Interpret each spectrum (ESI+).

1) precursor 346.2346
70.0654 17 C4H8N+
72.0810 13 C4H10N+
84.0809 10 C5H10N+
86.0965 100 C5H12N+
87.0998 4
89.0597 6 C4H9O2+
116.0706 8 C5H10NO2+
118.0863 3
126.0916 3
129.1022 10 C6H13N2O+
133.0859 3
188.0919 3
199.1804 31 C11H23N2O+
215.1391 7 C10H19N2O3+
227.1752 10 C12H23N2O2+
233.1496 4
247.1108 6
319.0599 4
Interpretation: Likely formula C16H31N3O5 ([M+H]+, ion C16H32N3O5+). Likely class: Polypeptides. (p = 0.96). Observed at 1.4 min.

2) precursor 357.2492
70.0654 23 C4H8N+
72.0810 9 C4H10N+
84.0808 22 C5H10N+
86.0965 29 C5H12N+
87.0440 4 C4H7O2+
89.0597 7
102.0548 7 C4H8NO2+
103.0388 9 C4H7O3+
116.0705 39 C5H10NO2+
116.1069 4 C6H14NO+
129.1021 100 C6H13N2O+
133.0858 6
183.1126 5 C9H15N2O2+
197.1647 8 C11H21N2O+
215.1391 10 C10H19N2O3+
226.1186 5 C10H16N3O3+
229.1546 5 C11H21N2O3+
242.1862 13 C12H24N3O2+
Interpretation: Likely formula C17H32N4O4 ([M+H]+, ion C17H33N4O4+). (p = 0.97). Observed at 2.2 min.

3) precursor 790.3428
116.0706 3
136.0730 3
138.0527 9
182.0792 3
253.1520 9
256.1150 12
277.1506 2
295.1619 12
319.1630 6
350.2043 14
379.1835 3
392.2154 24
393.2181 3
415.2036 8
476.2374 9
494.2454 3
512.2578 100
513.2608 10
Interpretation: Unassigned. Observed at 2.2 min.

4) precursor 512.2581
70.0654 11 C4H8N+
86.0965 8 C5H12N+
116.0705 9 C5H10NO2+
138.0526 29 C5H9NNaO2+
150.0891 6 C7H13NNaO+
213.1236 6 C10H17N2O3+
253.1518 16 C11H22N2NaO3+
256.1150 6
270.1305 18
295.1617 22 C13H24N2NaO4+
305.1462 11 C14H22N2NaO4+
349.1838 9
350.2062 25
379.1828 7 C17H28N2NaO6+
392.2159 43
415.2053 13
476.2377 18
512.2574 100 C22H39N3NaO9+ precursor
Interpretation: Likely formula C22H39N3O9 ([M+Na]+, ion C22H39N3NaO9+). Likely class: Carboxylic acids and derivatives. (p = 0.98). Observed at 1.6 min.

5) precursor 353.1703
70.0654 7 C4H8N+
72.0811 4 C4H10N+
84.0808 13 C5H10N+
86.0965 17 C5H12N+
116.0707 5 C5H10NO2+
120.0809 6 C8H10N+
121.0647 4 C8H9O+
130.0866 5 C6H12NO2+
135.0678 4
136.0758 10 C8H10NO+
143.1179 7 C7H15N2O+
144.1023 8 C7H14NO2+
148.0757 24 C9H10NO+
194.0812 100 C10H12NO3+
195.0849 6
223.1529 5
245.0519 4
353.1695 8 C17H25N2O6+ precursor
Interpretation: Likely formula C17H24N2O6 ([M+H]+, ion C17H25N2O6+). Likely class: Carboxylic acids and derivatives. (p = 0.96). Observed at 1.8 min.
Chance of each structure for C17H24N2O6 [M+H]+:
CC(C)CC(NC(=O)CNC(Cc1ccc(O)cc1)C(=O)O)C(=O)O (in silico): 12%
CC(C)CC(NC(=O)C(Cc1ccc(O)cc1)NCC(=O)O)C(=O)O (in silico): 8%
not listed: 80%

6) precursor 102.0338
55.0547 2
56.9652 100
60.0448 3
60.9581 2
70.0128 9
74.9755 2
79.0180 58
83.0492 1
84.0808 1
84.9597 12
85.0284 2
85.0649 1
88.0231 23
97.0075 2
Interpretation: Unknown. Observed at 1.2 min.

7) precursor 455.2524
70.0654 43 C4H8N+
84.0809 5 C5H10N+
86.0965 13 C5H12N+
102.0549 7 C4H8NO2+
110.0712 5 C5H8N3+
116.0705 22 C5H10NO2+
129.1022 17 C6H13N2O+
150.0915 15 C9H12NO+
198.0916 5 C13H12NO+
210.1100 6
213.1234 100 C10H17N2O3+
214.0862 7 C13H12NO2+
214.1268 5
215.1390 7 C10H19N2O3+
312.1319 3
313.1544 22 C18H21N2O3+
340.1298 4
341.1505 5 C19H21N2O4+
Interpretation: Likely formula C21H34N4O7 ([M+H]+, ion C21H35N4O7+). Likely class: Polypeptides. (p = 0.96). Observed at 1.5 min.

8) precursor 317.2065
69.0702 3
70.0654 5 C4H8N+
72.0810 6 C4H10N+
84.0808 5 C5H10N+
85.0285 3
86.0964 15 C5H12N+
87.0553 3
90.0549 4
112.1120 20 C7H14N+
116.0705 8 C5H10NO2+
129.1021 2
158.1176 100 C8H16NO2+
159.1115 10
173.1284 19 C8H17N2O2+
187.1078 2
201.1230 3
271.2010 5 C14H27N2O3+
317.2064 7 C15H29N2O5+ precursor
Interpretation: Likely formula C15H28N2O5 ([M+H]+, ion C15H29N2O5+). Likely class: Carboxylic acids and derivatives. (p = 0.98). Observed at 2.1 min.

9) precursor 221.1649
69.0702 5 C5H9+
70.0655 1
84.0808 1
86.0965 100 C5H12N+
87.0997 3
90.9766 2
91.0542 21 C7H7+
95.0602 1
103.1229 7 C5H15N2+
120.0807 14 C8H10N+
136.0757 3
148.0757 3
174.9848 3
204.1382 42 C13H18NO+
205.1418 3
221.1649 70 C13H21N2O+ precursor
Interpretation: Likely formula C13H20N2O ([M+H]+, ion C13H21N2O+). Likely class: Benzene and substituted derivatives. (p = 0.99). Observed at 1.5 min.
Chance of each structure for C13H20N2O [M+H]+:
N-(5-aminopentyl)-2-phenylacetamide, NCCCCCNC(=O)Cc1ccccc1 (in silico): 23%
not listed: 77%

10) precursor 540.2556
70.0654 15 C4H8N+
72.0810 13 C4H10N+
116.0706 58 C5H10NO2+
136.0757 21 C8H10NO+
150.0914 33 C9H12NO+
180.1019 15 C10H14NO2+
198.1123 25 C10H16NO3+
214.0862 22 C13H12NO2+
216.1231 61 C10H18NO4+
280.1174 28 C14H18NO5+
313.1541 100 C18H21N2O3+
315.1697 14 C18H23N2O3+
341.1501 59
343.1653 19 C19H23N2O4+
361.1760 40 C19H25N2O5+
371.1607 15
379.1866 12 C19H27N2O6+
456.2126 31 C24H30N3O6+
Interpretation: Likely formula C25H37N3O10 ([M+H]+, ion C25H38N3O10+). Likely class: Carboxylic acids and derivatives. (p = 0.90). Observed at 1.6 min.
Chance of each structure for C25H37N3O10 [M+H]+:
CC(C)C(NCC(=O)C(O)C(O)C(O)CO)C(=O)NC(Cc1ccc(O)cc1)C(=O)N1CCCC1C(=O)O (in silico): 11%
CC(C)C(NC(=O)C(Cc1ccc(O)cc1)NCC(=O)C(O)C(O)C(O)CO)C(=O)N1CCCC1C(=O)O (in silico): 6%
not listed: 83%

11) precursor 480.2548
72.0810 64 C4H10N+
86.0964 46 C5H12N+
114.0912 100 C6H12NO+
128.1068 15 C7H14NO+
181.1697 6 C11H21N2+
185.1647 28 C10H21N2O+
199.1802 7 C11H23N2O+
209.1646 6 C12H21N2O+
212.1279 11 C11H18NO3+
213.1596 18 C11H21N2O2+
216.1230 11 C10H18NO4+
219.1338 10 C9H19N2O4+
227.1753 72 C12H23N2O2+
237.1595 7 C13H21N2O2+
255.1699 34 C13H23N2O3+
263.1749 7 C15H23N2O2+
311.1956 10 C16H27N2O4+
360.2127 13 C16H30N3O6+
Interpretation: Likely formula C20H37N3O10 ([M+H]+, ion C20H38N3O10+). (p = 0.93). Observed at 2.2 min.

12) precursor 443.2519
70.0654 87 C4H8N+
72.0810 19 C4H10N+
73.0287 6 C3H5O2+
84.0808 11 C5H10N+
86.0965 26 C5H12N+
89.0596 13 C4H9O2+
114.0909 6 C6H12NO+
116.0705 23 C5H10NO2+
129.1022 11 C6H13N2O+
133.0855 9
183.1121 6 C9H15N2O2+
187.1077 7 C8H15N2O3+
201.1228 13 C9H17N2O3+
213.1232 8 C10H17N2O3+
215.1391 100 C10H19N2O3+
229.1542 10 C11H21N2O3+
235.1436 10 C13H19N2O2+
263.1391 6 C14H19N2O3+
Interpretation: Likely formula C20H34N4O7 ([M+H]+, ion C20H35N4O7+). (p = 0.97). Observed at 2.1 min.

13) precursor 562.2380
70.0654 17 C4H8N+
116.0707 12 C5H10NO2+
138.0526 20 C5H9NNaO2+
155.0428 12 C4H8N2NaO3+
213.1233 31 C10H17N2O3+
214.1267 22
215.1283 12 C11H19O4+
256.1152 16 C10H19NNaO5+
302.1106 12 C13H17N3NaO4+
303.1325 21
304.1138 14
345.1429 24
399.1640 11
400.1849 27 C19H27N3NaO5+
441.1746 15
442.1943 43 C21H29N3NaO6+
526.2146 15
562.2352 100 C25H37N3NaO10+ precursor
Interpretation: Likely formula C25H37N3O10 ([M+Na]+, ion C25H37N3NaO10+). Likely class: Carboxylic acids and derivatives. (p = 0.95). Observed at 1.7 min.
Chance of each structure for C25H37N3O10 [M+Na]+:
CC(C)C(NCC(=O)C(O)C(O)C(O)CO)C(=O)NC(Cc1ccc(O)cc1)C(=O)N1CCCC1C(=O)O (in silico): 11%
not listed: 89%

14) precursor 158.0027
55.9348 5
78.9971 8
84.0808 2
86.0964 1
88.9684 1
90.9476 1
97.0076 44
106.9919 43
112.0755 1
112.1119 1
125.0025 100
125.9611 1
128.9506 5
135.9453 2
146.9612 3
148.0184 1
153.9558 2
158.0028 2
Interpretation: Unassigned. Observed at 1.9 min.

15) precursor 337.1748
70.0654 6 C4H8N+
72.0810 6 C4H10N+
84.0808 4
86.0965 9 C5H12N+
98.0964 28 C6H12N+
116.0705 4
116.1068 2
120.0807 8 C8H10N+
128.1071 2
129.1021 2
144.1019 100 C7H14NO2+
145.1054 4
146.0962 5 C10H12N+
192.1016 13 C11H14NO2+
206.1176 2
233.1650 2
291.1696 8 C16H23N2O3+
337.1756 5 C17H25N2O5+ precursor
Interpretation: Likely formula C17H24N2O5 ([M+H]+, ion C17H25N2O5+). Likely class: Carboxylic acids and derivatives. (p = 0.99). Observed at 2.0 min.

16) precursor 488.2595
70.0654 100 C4H8N+
72.0811 22 C4H10N+
84.0808 22 C5H10N+
86.0965 49 C5H12N+
116.0706 31 C5H10NO2+
129.1021 17 C6H13N2O+
164.1069 29 C10H14NO+
194.1180 22 C11H16NO2+
212.1282 38 C11H18NO3+
213.1234 73 C10H17N2O3+
230.1384 79 C11H20NO4+
245.1123 23 C10H17N2O5+
261.1600 40 C15H21N2O2+
291.1695 17 C16H23N2O3+
309.1801 48 C16H25N2O4+
404.2183 46 C21H30N3O5+
434.2303 16 C22H32N3O6+
452.2398 35 C22H34N3O7+
Interpretation: Likely formula C22H37N3O9 ([M+H]+, ion C22H38N3O9+). (p = 0.97). Observed at 1.2 min.
Chance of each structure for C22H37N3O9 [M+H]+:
CC(C)CC(NCC(=O)C(O)C(O)C(O)CO)C(=O)N1CCCC1C(=O)N1CCCC1C(=O)O (in silico): 12%
CCC(C)C(NCC(=O)C(O)C(O)C(O)CO)C(=O)N1CCCC1C(=O)N1CCCC1C(=O)O (in silico): 4%
not listed: 84%

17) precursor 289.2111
70.0653 2 C4H8N+
72.0810 10 C4H10N+
74.0602 2 C3H8NO+
84.0808 2 C5H10N+
86.0964 11 C5H12N+
87.0997 1
95.0853 1
112.1120 9
129.1021 16 C6H13N2O+
130.1225 100 C7H16NO+
131.1259 4
132.1017 3 C6H14NO2+
143.1178 5
144.1216 1
157.0971 4
171.1126 1
243.1700 2
289.2115 14 C14H29N2O4+ precursor
Interpretation: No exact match. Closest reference: ValylIsoleucine, CCC(C)C(NC(=O)C(N)C(C)C)C(=O)O ([M+H]+ 231.1703), shifted by +58.0419 (+C3H6O). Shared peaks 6, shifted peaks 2. Ion C14H29N2O4+, neutral C14H28N2O4. The formula is firmer than the structure. Observed at 2.1 min.

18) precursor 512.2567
70.0654 5 C4H8N+
136.0738 5 C6H11NNaO+
138.0524 21 C5H9NNaO2+
143.0313 4 C4H8NaO4+
182.0787 5 C7H13NNaO3+
251.1366 5 C11H20N2NaO3+
253.1519 15 C11H22N2NaO3+
256.1151 19
277.1518 5 C13H22N2NaO3+
295.1620 22 C13H24N2NaO4+
319.1624 12 C15H24N2NaO4+
350.2050 24 C16H29N3NaO4+
362.2050 4 C17H29N3NaO4+
392.2155 42 C18H31N3NaO5+
393.2193 4
415.2049 12 C17H32N2NaO8+
476.2367 14
512.2576 100 C22H39N3NaO9+ precursor
Interpretation: Likely formula C22H39N3O9 ([M+Na]+, ion C22H39N3NaO9+). Likely class: Carboxylic acids and derivatives. (p = 0.97). Observed at 2.1 min.

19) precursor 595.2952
70.0655 9 C4H8N+
86.0966 5 C5H12N+
116.0706 5 C5H10NO2+
120.0807 4 C8H10N+
136.0751 4 C8H10NO+
138.0523 22 C5H9NNaO2+
235.1058 16 C10H16N2NaO3+
237.1209 4 C10H18N2NaO3+
256.1150 4
281.1462 4
336.1899 15
378.1999 15 C17H29N3NaO5+
402.2007 20 C19H29N3NaO5+
433.2428 31
475.2541 50
476.2545 3
559.2751 9
595.2949 100 C26H44N4NaO10+ precursor
Interpretation: Likely formula C26H44N4O10 ([M+Na]+, ion C26H44N4NaO10+). (p = 0.96). Observed at 1.2 min.

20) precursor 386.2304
70.0653 6 C4H8N+
84.0808 5 C5H10N+
86.0964 15 C5H12N+
87.0440 3
89.0596 6 C4H9O2+
103.0389 8 C4H7O3+
114.0913 2
116.0705 26 C5H10NO2+
130.0862 100 C6H12NO2+
131.0897 3
132.0807 2
133.0858 5
144.1018 8 C7H14NO2+
178.0861 7 C10H12NO2+
243.1700 31 C12H23N2O3+
244.1733 2
271.1646 5 C13H23N2O4+
341.1808 4
Interpretation: Likely formula C18H31N3O6 ([M+H]+, ion C18H32N3O6+). Likely class: Carboxylic acids and derivatives. (p = 0.95). Observed at 2.1 min.

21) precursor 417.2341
70.0654 11 C4H8N+
72.0810 99 C4H10N+
86.0965 100 C5H12N+
89.0597 12 C4H9O2+
102.0550 8 C4H8NO2+
103.0389 11 C4H7O3+
110.0713 13 C5H8N3+
116.0706 13 C5H10NO2+
129.1020 8 C6H13N2O+
132.1019 18 C6H14NO2+
133.0859 9
141.0657 11 C6H9N2O2+
159.0766 12 C6H11N2O3+
160.0968 17 C7H14NO3+
169.0609 15 C7H9N2O3+
187.0714 35 C7H11N2O4+
231.1702 15 C11H23N2O3+
240.1340 9 C11H18N3O3+
Interpretation: Likely formula C18H32N4O7 ([M+H]+, ion C18H33N4O7+). (p = 0.96). Observed at 2.2 min.

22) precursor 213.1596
56.9652 6
70.0654 31 C4H8N+
72.0810 10 C4H10N+
84.0808 8 C5H10N+
84.9598 2
86.0965 25 C5H12N+
87.0441 5 C4H7O2+
99.0917 27 C5H11N2+
116.0705 8 C5H10NO2+
120.0807 3 C8H10N+
126.0550 5 C6H8NO2+
157.0177 4
167.1178 14 C9H15N2O+
167.1543 19 C10H19N2+
175.0279 5
185.0126 4
203.0225 12
213.1597 100 C11H21N2O2+ precursor
Interpretation: The ion is C11H21N2O2+. Likely class: Carboxylic acids and derivatives. (p = 0.98). Observed at 1.5 min.

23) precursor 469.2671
70.0654 38 C4H8N+
72.0810 2
84.0808 2
86.0966 2
110.0712 3
116.0706 20 C5H10NO2+
130.0862 22 C6H12NO2+
213.1234 100 C10H17N2O3+
214.1270 5
223.1556 1
229.1549 7 C11H21N2O3+
238.0660 8
257.1487 1
282.0560 1
Interpretation: The ion is C22H37N4O7+. (p = 0.95). Observed at 1.5 min.

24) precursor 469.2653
70.0654 45 C4H8N+
72.0810 5 C4H10N+
84.0808 3
86.0964 4 C5H12N+
104.0526 2
110.0712 4
114.0913 6 C6H12NO+
116.0705 20 C5H10NO2+
128.0704 2
130.0654 5 C9H8N+
130.0862 24 C6H12NO2+
155.1180 2
197.1284 2
207.0792 2
213.1233 100 C10H17N2O3+
214.1268 5
229.1544 6 C11H21N2O3+
245.1310 4
Interpretation: The ion is C22H37N4O7+. (p = 0.95). Observed at 2.1 min.

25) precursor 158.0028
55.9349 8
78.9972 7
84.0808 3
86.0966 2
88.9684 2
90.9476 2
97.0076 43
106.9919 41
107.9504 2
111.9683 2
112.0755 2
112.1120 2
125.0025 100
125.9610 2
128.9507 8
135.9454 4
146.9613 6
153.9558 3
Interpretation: Unassigned. Observed at 1.4 min.

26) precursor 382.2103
70.0654 23 C4H8N+
72.0810 16 C4H10N+
84.0808 21 C5H10N+
86.0964 17 C5H12N+
110.0713 100 C5H8N3+
116.0705 21 C5H10NO2+
128.1069 60 C7H14NO+
136.0762 15 C8H10NO+
166.0613 16 C7H8N3O2+
192.1021 11 C11H14NO2+
209.1039 16 C9H13N4O2+
219.1606 75 C12H19N4+
227.1143 43 C9H15N4O3+
234.1236 20 C12H16N3O2+
247.1552 76 C13H19N4O+
275.1494 40 C14H19N4O2+
293.1603 11 C14H21N4O3+
364.1985 21 C17H26N5O4+
Interpretation: Likely formula C17H27N5O5 ([M+H]+, ion C17H28N5O5+). Likely class: Polypeptides. (p = 0.95). Observed at 1.7 min.

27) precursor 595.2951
136.0748 4 C8H10NO+
138.0524 21 C5H9NNaO2+
235.1053 14 C10H16N2NaO3+
239.1367 6 C10H20N2NaO3+
256.1151 7
281.1461 7
334.1731 7 C15H25N3NaO4+
336.1892 18 C15H27N3NaO4+
378.2001 20 C17H29N3NaO5+
402.1996 19 C19H29N3NaO5+
433.2422 33 C20H34N4NaO5+
434.2443 5
445.2409 7
475.2526 56
476.2555 7
498.2422 5
559.2741 8
595.2952 100 C26H44N4NaO10+ precursor
Interpretation: Likely formula C26H44N4O10 ([M+Na]+, ion C26H44N4NaO10+). (p = 0.97). Observed at 1.7 min.

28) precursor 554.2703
86.0964 18 C5H12N+
116.0705 50 C5H10NO2+
136.0756 29 C8H10NO+
164.1069 19 C10H14NO+
212.1280 56 C11H18NO3+
214.0861 20 C13H12NO2+
230.1385 22 C11H20NO4+
249.1594 18 C14H21N2O2+
280.1172 87 C14H18NO5+
298.1276 17 C14H20NO6+
327.1698 100 C19H23N2O3+
355.1649 51
357.1807 23 C20H25N2O4+
375.1914 54 C20H27N2O5+
385.1756 16
393.2021 15 C20H29N2O6+
403.1862 16 C21H27N2O6+
470.2283 19 C25H32N3O6+
Interpretation: Likely formula C26H39N3O10 ([M+H]+, ion C26H40N3O10+). Likely class: Carboxylic acids and derivatives. (p = 0.93). Observed at 2.2 min.
Chance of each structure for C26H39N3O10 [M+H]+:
CC(C)CC(NC(=O)C(Cc1ccc(O)cc1)NCC(=O)C(O)C(O)C(O)CO)C(=O)N1CCCC1C(=O)O (in silico): 7%
CCC(C)C(NC(=O)C(Cc1ccc(O)cc1)NCC(=O)C(O)C(O)C(O)CO)C(=O)N1CCCC1C(=O)O (in silico): 5%
not listed: 88%

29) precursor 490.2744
70.0654 29 C4H8N+
72.0811 21 C4H10N+
86.0965 37 C5H12N+
116.0706 69 C5H10NO2+
150.0913 21 C9H12NO+
198.1123 58 C10H16NO3+
212.1279 33 C11H18NO3+
216.1233 50 C10H18NO4+
230.1387 100 C11H20NO4+
248.1493 25 C11H22NO5+
263.1750 99 C15H23N2O2+
291.1699 76
293.1851 21 C16H25N2O3+
311.1958 76 C16H27N2O4+
321.1800 23
329.2070 22 C16H29N2O5+
339.1920 26 C17H27N2O5+
406.2339 43 C21H32N3O5+
Interpretation: Likely formula C22H39N3O9 ([M+H]+, ion C22H40N3O9+). Likely class: Carboxylic acids and derivatives. (p = 0.92). Observed at 1.5 min.

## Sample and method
Source: Homo sapiens
Acquired on: Q Exactive
Study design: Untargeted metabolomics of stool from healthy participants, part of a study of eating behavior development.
Extract: ethanol-water (9:1)
Material: stool
Clinical group: healthy
Method: C18 RP-UHPLC, Q Exactive, positive mode
Project: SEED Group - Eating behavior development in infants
Tags: Metabolomics
Repository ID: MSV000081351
